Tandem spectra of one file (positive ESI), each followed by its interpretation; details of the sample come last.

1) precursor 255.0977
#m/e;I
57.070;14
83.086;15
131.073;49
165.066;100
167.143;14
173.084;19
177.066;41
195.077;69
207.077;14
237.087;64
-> Ion formula C11H15N2O5+; adduct and structure open. Likely class: Benzene and substituted derivatives. (p = 1.00). tR 1.3 min.
Peak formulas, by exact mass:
m/z 57.070 C4H9+
m/z 83.086 C6H11+
m/z 131.073 C9H9N+•
m/z 165.066 C8H9N2O2+ (loss of C3H6O3)
m/z 177.066 C9H9N2O2+ (loss of C2H6O3)
m/z 195.077 C9H11N2O3+ (loss of C2H4O2)
m/z 207.077 C10H11N2O3+ (loss of CH4O2)
m/z 237.087 C11H13N2O4+ (loss of H2O)

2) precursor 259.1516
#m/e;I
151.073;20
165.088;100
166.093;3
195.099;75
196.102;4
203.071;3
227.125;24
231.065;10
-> Likely formula C9H18N6O3 ([M+H]+, ion C9H19N6O3+). (p = 0.97). tR 1.3 min.
Structure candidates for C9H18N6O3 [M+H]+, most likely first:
COCNc1nc(NCOC)nc(NCOC)n1 45%
COCNc1nc(N)nc(N(COC)COC)n1 24%
none of these 31%
Peak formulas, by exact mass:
m/z 165.088 C6H9N6+ (loss of C3H10O3)
m/z 195.099 C7H11N6O+ (loss of C2H8O2)
m/z 227.125 C8H15N6O2+ (loss of CH4O)

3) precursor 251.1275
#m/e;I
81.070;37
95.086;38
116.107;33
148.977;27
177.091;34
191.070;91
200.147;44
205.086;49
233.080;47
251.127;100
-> Likely formula C14H18O4 ([M+H]+, ion C14H19O4+). (p = 0.92). tR 1.3 min.
Peak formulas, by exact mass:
m/z 81.070 C6H9+
m/z 95.086 C7H11+
m/z 177.091 C11H13O2+ (loss of C3H6O2)
m/z 191.070 C11H11O3+ (loss of C3H8O)
m/z 205.086 C12H13O3+ (loss of C2H6O)
m/z 251.127 C14H19O4+ precursor

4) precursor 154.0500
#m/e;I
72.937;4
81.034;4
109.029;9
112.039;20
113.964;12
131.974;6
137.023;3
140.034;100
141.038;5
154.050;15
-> Likely formula C7H7NO3 ([M+H]+, ion C7H8NO3+). (p = 0.94). tR 1.4 min.
Peak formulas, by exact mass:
m/z 109.029 C6H5O2+ (loss of CH3NO)
m/z 112.039 C5H6NO2+ (loss of C2H2O)
m/z 140.034 C6H6NO3+ (loss of CH2)
m/z 154.050 C7H8NO3+ precursor

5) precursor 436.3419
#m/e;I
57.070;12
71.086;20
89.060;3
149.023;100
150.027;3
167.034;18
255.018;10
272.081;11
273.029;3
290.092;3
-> Likely formula C26H42O4 ([M+NH4]+, ion C26H46NO4+). (p = 0.91). tR 1.4 min.
Structure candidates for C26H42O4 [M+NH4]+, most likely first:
Dinonyl phthalate, CCCCCCCCCOC(=O)c1ccccc1C(=O)OCCCCCCCCC 11%
Octyl decyl phthalate, CCCCCCCCCCOC(=O)c1ccccc1C(=O)OCCCCCCCC 5%
1-O-heptyl 2-O-undecyl benzene-1,2-dicarboxylate, CCCCCCCCCCCOC(=O)c1ccccc1C(=O)OCCCCCCC 4%
bis(2-ethylheptyl) benzene-1,2-dicarboxylate, CCCCCC(CC)COC(=O)c1ccccc1C(=O)OCC(CC)CCCCC 3%
none of these 77%
Peak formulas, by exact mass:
m/z 57.070 C4H9+
m/z 71.086 C5H11+
m/z 149.023 C8H5O3+
m/z 167.034 C8H7O4+

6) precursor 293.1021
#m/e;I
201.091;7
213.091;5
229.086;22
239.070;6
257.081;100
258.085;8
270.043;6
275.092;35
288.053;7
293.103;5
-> [M+H]+, C15H16O6, COc1cc(O)c2c(c1)C1=CC(O)C(O)CC1(C)OC2=O, Altenuene [level 2]. Compound class: Organoheterocyclic compounds > Benzopyrans. tR 1.4 min.
Peak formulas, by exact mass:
m/z 201.091 C13H13O2+ (loss of C2H4O4)
m/z 213.091 C14H13O2+ (loss of CH4O4)
m/z 229.086 C14H13O3+ (loss of CH2O2 + H2O)
m/z 239.070 C15H11O3+ (loss of 3 H2O)
m/z 257.081 C15H13O4+ (loss of 2 H2O)
m/z 275.092 C15H15O5+ (loss of H2O)
m/z 293.103 C15H17O6+ precursor

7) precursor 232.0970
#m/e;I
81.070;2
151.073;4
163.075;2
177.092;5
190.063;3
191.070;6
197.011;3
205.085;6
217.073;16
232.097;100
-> Ion formula C13H14NO3+; adduct and structure open. (p = 0.93). tR 1.4 min.
Peak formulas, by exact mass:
m/z 81.070 C6H9+
m/z 163.075 C10H11O2+ (loss of C3H3NO)
m/z 177.092 C11H13O2+ (loss of C2HNO)
m/z 190.063 C11H10O3+•
m/z 191.070 C11H11O3+ (loss of C2H3N)
m/z 205.085 C12H13O3+ (loss of HCN)
m/z 217.073 C12H11NO3+•
m/z 232.097 C13H14NO3+ precursor

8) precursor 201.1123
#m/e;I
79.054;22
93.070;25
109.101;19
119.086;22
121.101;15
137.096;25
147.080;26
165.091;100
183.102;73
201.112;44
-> Ion formula C10H17O4+; adduct and structure open. (p = 1.00). tR 1.5 min.
Peak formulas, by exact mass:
m/z 79.054 C6H7+
m/z 93.070 C7H9+
m/z 109.101 C8H13+ (loss of C2H4O4)
m/z 119.086 C9H11+ (loss of CH6O4)
m/z 121.101 C9H13+ (loss of CH4O4)
m/z 137.096 C9H13O+ (loss of CH2O2 + H2O)
m/z 147.080 C10H11O+ (loss of 3 H2O)
m/z 165.091 C10H13O2+ (loss of 2 H2O)
m/z 183.102 C10H15O3+ (loss of H2O)
m/z 201.112 C10H17O4+ precursor

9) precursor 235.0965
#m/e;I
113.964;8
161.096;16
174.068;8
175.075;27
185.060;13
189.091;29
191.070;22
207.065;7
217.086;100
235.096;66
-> Likely formula C13H14O4 ([M+H]+, ion C13H15O4+). (p = 0.82). tR 1.6 min.
Peak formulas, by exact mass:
m/z 161.096 C11H13O+ (loss of C2H2O3)
m/z 175.075 C11H11O2+ (loss of C2H4O2)
m/z 185.060 C12H9O2+ (loss of CH6O2)
m/z 189.091 C12H13O2+ (loss of CH2O2)
m/z 191.070 C11H11O3+ (loss of C2H4O)
m/z 207.065 C11H11O4+ (loss of C2H4)
m/z 217.086 C13H13O3+ (loss of H2O)
m/z 235.096 C13H15O4+ precursor

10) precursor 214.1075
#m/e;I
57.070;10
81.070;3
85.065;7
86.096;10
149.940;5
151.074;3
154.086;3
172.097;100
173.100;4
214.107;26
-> Ion formula C10H16NO4+; adduct and structure open. (p = 1.00). tR 1.6 min.
Peak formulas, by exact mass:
m/z 57.070 C4H9+
m/z 85.065 C5H9O+
m/z 86.096 C5H12N+
m/z 172.097 C8H14NO3+ (loss of C2H2O)
m/z 214.107 C10H16NO4+ precursor

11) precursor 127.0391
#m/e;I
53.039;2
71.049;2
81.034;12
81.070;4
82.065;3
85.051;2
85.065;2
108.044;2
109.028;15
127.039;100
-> Ion formula C6H7O3+; adduct and structure open. (p = 1.00). tR 1.6 min.
Peak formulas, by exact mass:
m/z 53.039 C4H5+ (loss of C2H2O3)
m/z 71.049 C4H7O+ (loss of C2O2)
m/z 81.034 C5H5O+ (loss of CH2O2)
m/z 109.028 C6H5O2+ (loss of H2O)
m/z 127.039 C6H7O3+ precursor

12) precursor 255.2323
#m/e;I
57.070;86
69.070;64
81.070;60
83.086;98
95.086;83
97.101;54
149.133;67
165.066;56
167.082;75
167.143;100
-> The ion is best explained as C16H31O2+. tR 1.7 min.
Peak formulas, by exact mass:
m/z 57.070 C4H9+
m/z 69.070 C5H9+
m/z 81.070 C6H9+
m/z 83.086 C6H11+
m/z 95.086 C7H11+
m/z 97.101 C7H13+
m/z 167.143 C11H19O+ (loss of C5H12O)

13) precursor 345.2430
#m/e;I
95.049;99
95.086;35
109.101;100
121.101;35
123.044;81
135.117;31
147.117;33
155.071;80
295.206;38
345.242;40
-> Ion formula C22H33O3+; adduct and structure open. Likely class: Prenol lipids. (p = 1.00). tR 1.9 min.
Peak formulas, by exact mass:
m/z 95.049 C6H7O+
m/z 95.086 C7H11+
m/z 109.101 C8H13+
m/z 121.101 C9H13+
m/z 123.044 C7H7O2+
m/z 135.117 C10H15+
m/z 147.117 C11H15+
m/z 155.071 C8H11O3+
m/z 295.206 C21H27O+ (loss of CH6O2)
m/z 345.242 C22H33O3+ precursor

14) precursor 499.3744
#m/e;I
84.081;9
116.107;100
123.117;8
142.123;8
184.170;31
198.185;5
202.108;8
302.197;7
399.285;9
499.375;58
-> Likely formula C27H50N2O6 ([M+H]+, ion C27H51N2O6+). (p = 0.93). tR 1.9 min.
Peak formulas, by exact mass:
m/z 84.081 C5H10N+
m/z 116.107 C6H14NO+
m/z 123.117 C9H15+
m/z 142.123 C8H16NO+
m/z 184.170 C11H22NO+
m/z 198.185 C12H24NO+
m/z 202.108 C9H16NO4+
m/z 302.197 C15H28NO5+
m/z 399.285 C21H39N2O5+
m/z 499.375 C27H51N2O6+ precursor

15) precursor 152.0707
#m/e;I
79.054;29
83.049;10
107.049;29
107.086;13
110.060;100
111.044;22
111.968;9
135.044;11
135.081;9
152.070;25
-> Ion formula C8H10NO2+; adduct and structure open. (p = 1.00). tR 2.0 min.
Peak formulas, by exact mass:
m/z 79.054 C6H7+ (loss of C2H3NO2)
m/z 83.049 C5H7O+ (loss of C3H3NO)
m/z 107.049 C7H7O+ (loss of CH3NO)
m/z 110.060 C6H8NO+ (loss of C2H2O)
m/z 111.044 C6H7O2+ (loss of C2H3N)
m/z 135.044 C8H7O2+ (loss of NH3)
m/z 152.070 C8H10NO2+ precursor

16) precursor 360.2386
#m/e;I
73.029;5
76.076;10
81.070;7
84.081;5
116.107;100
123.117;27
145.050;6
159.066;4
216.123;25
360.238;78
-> Likely formula C18H33NO6 ([M+H]+, ion C18H34NO6+). (p = 0.95). tR 2.1 min.
Peak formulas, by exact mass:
m/z 73.029 C3H5O2+
m/z 76.076 C3H10NO+
m/z 81.070 C6H9+
m/z 84.081 C5H10N+
m/z 116.107 C6H14NO+
m/z 123.117 C9H15+
m/z 145.050 C6H9O4+
m/z 159.066 C7H11O4+
m/z 216.123 C10H18NO4+
m/z 360.238 C18H34NO6+ precursor

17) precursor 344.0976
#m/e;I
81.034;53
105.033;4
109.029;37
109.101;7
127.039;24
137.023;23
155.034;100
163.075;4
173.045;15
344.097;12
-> Ion formula C14H18NO9+; adduct and structure open. (p = 0.98). tR 2.2 min.
Peak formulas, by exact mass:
m/z 81.034 C5H5O+
m/z 109.029 C6H5O2+
m/z 109.101 C8H13+
m/z 127.039 C6H7O3+
m/z 137.023 C7H5O3+
m/z 155.034 C7H7O4+
m/z 163.075 C10H11O2+
m/z 173.045 C7H9O5+
m/z 344.097 C14H18NO9+ precursor

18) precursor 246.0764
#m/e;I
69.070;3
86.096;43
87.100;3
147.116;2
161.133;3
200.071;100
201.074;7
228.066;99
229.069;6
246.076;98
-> Likely formula C13H11NO4 ([M+H]+, ion C13H12NO4+). (p = 0.75). tR 2.2 min.
Peak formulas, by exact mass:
m/z 200.071 C12H10NO2+ (loss of CH2O2)
m/z 228.066 C13H10NO3+ (loss of H2O)
m/z 246.076 C13H12NO4+ precursor

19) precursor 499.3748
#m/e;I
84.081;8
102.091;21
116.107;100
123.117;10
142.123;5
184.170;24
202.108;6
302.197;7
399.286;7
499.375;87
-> Likely formula C27H50N2O6 ([M+H]+, ion C27H51N2O6+). (p = 0.96). tR 2.3 min.
Peak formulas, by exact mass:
m/z 84.081 C5H10N+
m/z 102.091 C5H12NO+
m/z 116.107 C6H14NO+
m/z 123.117 C9H15+
m/z 142.123 C8H16NO+
m/z 184.170 C11H22NO+
m/z 202.108 C9H16NO4+
m/z 302.197 C15H28NO5+
m/z 399.286 C21H39N2O5+
m/z 499.375 C27H51N2O6+ precursor

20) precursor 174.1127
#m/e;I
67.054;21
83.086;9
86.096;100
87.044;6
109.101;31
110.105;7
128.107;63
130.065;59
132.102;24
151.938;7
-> Likely formula C8H15NO3 ([M+H]+, ion C8H16NO3+). (p = 0.96). tR 2.3 min.
Structure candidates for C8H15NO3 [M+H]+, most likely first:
N-acetyl-l-leucine, CC(=O)NC(CC(C)C)C(=O)O 7%
N-Acetyl-allo-isoleucine, CCC(C)C(NC(C)=O)C(=O)O 7%
N-acetyl-d-norleucine, CCCCC(NC(C)=O)C(=O)O 4%
none of these 82%
Peak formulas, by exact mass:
m/z 67.054 C5H7+
m/z 83.086 C6H11+ (loss of C2H5NO3)
m/z 86.096 C5H12N+ (loss of C3H4O3)
m/z 87.044 C4H7O2+ (loss of C4H9NO)
m/z 128.107 C7H14NO+ (loss of CH2O2)
m/z 132.102 C6H14NO2+ (loss of C2H2O)

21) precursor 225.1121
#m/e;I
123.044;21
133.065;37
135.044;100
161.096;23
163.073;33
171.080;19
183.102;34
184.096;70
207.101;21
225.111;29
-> Likely formula C12H16O4 ([M+H]+, ion C12H17O4+). (p = 0.98). tR 2.3 min.
Structure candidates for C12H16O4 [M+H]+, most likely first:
1-(1,3-Dihydro-4-hydroxy-1-isobenzofuran, CC(O)C(O)CC1OCc2c(O)cccc21 6%
Vaccinol L, CC(O)C(O)CCc1cccc(O)c1C=O 5%
none of these 89%
Peak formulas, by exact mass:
m/z 123.044 C7H7O2+
m/z 133.065 C9H9O+ (loss of C3H8O3)
m/z 135.044 C8H7O2+ (loss of C4H10O2)
m/z 161.096 C11H13O+ (loss of CH2O2 + H2O)
m/z 171.080 C12H11O+ (loss of 3 H2O)
m/z 183.102 C10H15O3+ (loss of C2H2O)
m/z 207.101 C12H15O3+ (loss of H2O)
m/z 225.111 C12H17O4+ precursor

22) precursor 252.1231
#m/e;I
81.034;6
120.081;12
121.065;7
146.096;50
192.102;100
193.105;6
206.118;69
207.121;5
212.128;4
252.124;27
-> Likely formula C13H17NO4 ([M+H]+, ion C13H18NO4+). Likely class: Carboxylic acids and derivatives. (p = 0.99). tR 2.4 min.
Peak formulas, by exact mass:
m/z 81.034 C5H5O+
m/z 120.081 C8H10N+
m/z 121.065 C8H9O+
m/z 146.096 C10H12N+
m/z 192.102 C11H14NO2+ (loss of C2H4O2)
m/z 206.118 C12H16NO2+ (loss of CH2O2)
m/z 252.124 C13H18NO4+ precursor

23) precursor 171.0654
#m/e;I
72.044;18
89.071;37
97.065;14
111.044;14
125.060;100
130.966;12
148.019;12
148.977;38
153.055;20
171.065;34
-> Likely formula C8H10O4 ([M+H]+, ion C8H11O4+). (p = 0.99). tR 2.4 min.
Structure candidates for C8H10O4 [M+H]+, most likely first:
Penicillic acid, C=C(C)C(=O)C(=CC(=O)O)OC 15%
5-hydroxy-4-methoxy-5-prop-1-en-2-ylfuran-2-one, C=C(C)C1(O)OC(=O)C=C1OC 6%
none of these 79%
Peak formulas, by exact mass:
m/z 97.065 C6H9O+ (loss of C2H2O3)
m/z 111.044 C6H7O2+ (loss of C2H4O2)
m/z 125.060 C7H9O2+ (loss of CH2O2)
m/z 153.055 C8H9O3+ (loss of H2O)
m/z 171.065 C8H11O4+ precursor

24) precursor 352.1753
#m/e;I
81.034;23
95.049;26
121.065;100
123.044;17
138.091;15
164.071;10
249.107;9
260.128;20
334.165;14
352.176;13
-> Likely formula C18H25NO6 ([M+H]+, ion C18H26NO6+). Likely class: Phenols. (p = 0.92). tR 2.4 min.
Structure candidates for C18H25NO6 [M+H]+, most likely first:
CC(O)C(O)C(O)C(O)C=CC=CC(=O)NCCc1ccc(O)cc1 (in silico) 21%
none of these 79%
Peak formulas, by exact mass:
m/z 81.034 C5H5O+
m/z 95.049 C6H7O+
m/z 121.065 C8H9O+
m/z 123.044 C7H7O2+
m/z 138.091 C8H12NO+
m/z 164.071 C9H10NO2+
m/z 260.128 C15H18NO3+ (loss of C3H8O3)
m/z 334.165 C18H24NO5+ (loss of H2O)
m/z 352.176 C18H26NO6+ precursor

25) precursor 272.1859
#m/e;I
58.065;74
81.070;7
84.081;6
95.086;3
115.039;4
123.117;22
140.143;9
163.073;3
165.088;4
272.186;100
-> Likely formula C14H25NO4 ([M+H]+, ion C14H26NO4+). Likely class: Fatty Acyls. (p = 0.95). tR 2.4 min.
Structure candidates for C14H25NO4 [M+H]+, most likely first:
COC(=O)CCC(=O)OC1CC(C)(C)NC(C)(C)C1 25%
CC1(C)CC(OC(=O)CCCC(=O)O)CC(C)(C)N1 23%
CC(CC(=O)OC1CC(C)(C)NC(C)(C)C1)C(=O)O 4%
none of these 48%
Peak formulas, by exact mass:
m/z 58.065 C3H8N+
m/z 81.070 C6H9+
m/z 84.081 C5H10N+
m/z 115.039 C5H7O3+
m/z 123.117 C9H15+
m/z 140.143 C9H18N+
m/z 272.186 C14H26NO4+ precursor

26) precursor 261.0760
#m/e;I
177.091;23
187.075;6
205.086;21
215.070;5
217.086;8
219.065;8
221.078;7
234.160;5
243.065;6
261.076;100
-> Level 4: C14H12O5 | [M+H]+. tR 2.4 min.
Peak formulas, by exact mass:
m/z 177.091 C11H13O2+ (loss of C3O3)
m/z 187.075 C12H11O2+ (loss of C2H2O3)
m/z 205.086 C12H13O3+ (loss of C2O2)
m/z 215.070 C13H11O3+ (loss of CH2O2)
m/z 217.086 C13H13O3+ (loss of CO2)
m/z 219.065 C12H11O4+ (loss of C2H2O)
m/z 243.065 C14H11O4+ (loss of H2O)
m/z 261.076 C14H13O5+ precursor

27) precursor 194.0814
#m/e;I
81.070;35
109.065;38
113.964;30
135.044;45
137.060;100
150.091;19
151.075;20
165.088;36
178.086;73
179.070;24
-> Ion formula C10H12NO3+; adduct and structure open. (p = 0.96). tR 2.4 min.
Peak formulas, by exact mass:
m/z 81.070 C6H9+
m/z 109.065 C7H9O+ (loss of C3H3NO2)
m/z 135.044 C8H7O2+ (loss of C2H5NO)
m/z 137.060 C8H9O2+ (loss of C2H3NO)
m/z 150.091 C9H12NO+ (loss of CO2)
m/z 151.075 C9H11O2+ (loss of HNCO)

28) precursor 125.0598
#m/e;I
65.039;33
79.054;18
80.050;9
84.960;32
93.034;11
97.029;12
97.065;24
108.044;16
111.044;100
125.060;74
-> Ion formula C7H9O2+; adduct and structure open. (p = 1.00). tR 2.5 min.
Structure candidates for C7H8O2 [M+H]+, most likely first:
Guaiacol, COc1ccccc1O 13%
none of these 87%
Peak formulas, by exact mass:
m/z 65.039 C5H5+ (loss of C2H4O2)
m/z 79.054 C6H7+ (loss of CH2O2)
m/z 93.034 C6H5O+ (loss of CH4O)
m/z 97.029 C5H5O2+ (loss of C2H4)
m/z 97.065 C6H9O+ (loss of CO)
m/z 111.044 C6H7O2+ (loss of CH2)
m/z 125.060 C7H9O2+ precursor

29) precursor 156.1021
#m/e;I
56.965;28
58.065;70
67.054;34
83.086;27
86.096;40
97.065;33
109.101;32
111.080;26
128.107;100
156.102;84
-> Ion formula C8H14NO2+; adduct and structure open. (p = 1.00). tR 2.5 min.
Peak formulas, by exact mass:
m/z 67.054 C5H7+ (loss of C3H7NO2)
m/z 83.086 C6H11+ (loss of C2H3NO2)
m/z 97.065 C6H9O+ (loss of C2H5NO)
m/z 111.080 C7H11O+ (loss of CH3NO)
m/z 156.102 C8H14NO2+ precursor

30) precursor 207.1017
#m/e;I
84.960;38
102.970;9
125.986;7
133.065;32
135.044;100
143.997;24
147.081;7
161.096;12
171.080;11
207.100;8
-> Ion formula C12H15O3+; adduct and structure open. (p = 0.99). tR 2.5 min.
Peak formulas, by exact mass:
m/z 133.065 C9H9O+ (loss of C3H6O2)
m/z 135.044 C8H7O2+ (loss of C4H8O)
m/z 147.081 C10H11O+ (loss of C2H4O2)
m/z 161.096 C11H13O+ (loss of CH2O2)
m/z 171.080 C12H11O+ (loss of 2 H2O)
m/z 207.100 C12H15O3+ precursor

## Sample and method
Mass spectrometer: Q Exactive
Method: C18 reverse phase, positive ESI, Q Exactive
Run type: blank
Data set: Chemical and Genetic Fungal Diversity
